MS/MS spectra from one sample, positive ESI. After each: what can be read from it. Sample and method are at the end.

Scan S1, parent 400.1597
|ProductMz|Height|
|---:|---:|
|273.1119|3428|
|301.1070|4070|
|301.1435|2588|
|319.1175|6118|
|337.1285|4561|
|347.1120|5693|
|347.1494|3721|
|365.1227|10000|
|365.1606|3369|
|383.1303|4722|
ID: Ion C18H26NO9+, likely [M+NH4]+ of C18H22O9; structure open. Eluted at 231 s.
Peaks:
- 273.1119 C16H17O4+
- 301.1070 C17H17O5+
- 319.1175 C17H19O6+
- 337.1285 C17H21O7+
- 365.1227 C18H21O8+

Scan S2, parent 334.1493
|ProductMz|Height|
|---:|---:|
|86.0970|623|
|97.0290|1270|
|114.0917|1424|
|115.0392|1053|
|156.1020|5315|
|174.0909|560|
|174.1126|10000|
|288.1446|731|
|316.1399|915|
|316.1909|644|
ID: Composition C14H24NO8+; not identified further. Eluted at 232 s.
Peaks:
- 86.0970 C5H12N+
- 97.0290 C5H5O2+
- 114.0917 C6H12NO+
- 115.0392 C5H7O3+
- 156.1020 C8H14NO2+
- 174.0909 C11H12NO+
- 174.1126 C8H16NO3+
- 288.1446 C13H22NO6+
- 316.1399 C14H22NO7+

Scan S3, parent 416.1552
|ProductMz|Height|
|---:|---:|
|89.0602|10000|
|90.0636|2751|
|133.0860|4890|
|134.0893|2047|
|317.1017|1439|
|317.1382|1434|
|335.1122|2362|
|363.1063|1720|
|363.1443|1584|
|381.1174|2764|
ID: Ion C18H26NO10+, likely [M+NH4]+ of C18H22O10; structure open. Eluted at 231 s.
Peaks:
- 89.0602 C4H9O2+
- 133.0860 C6H13O3+
- 317.1017 C17H17O6+
- 335.1122 C17H19O7+

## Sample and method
Source given for the study: environmental samples
Instrument: Q Exactive
Preparation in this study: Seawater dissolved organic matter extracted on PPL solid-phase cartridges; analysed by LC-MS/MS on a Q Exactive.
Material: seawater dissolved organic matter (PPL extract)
Setting: coastal survey (MBHUI)
Extract: PPL solid phase extraction
Data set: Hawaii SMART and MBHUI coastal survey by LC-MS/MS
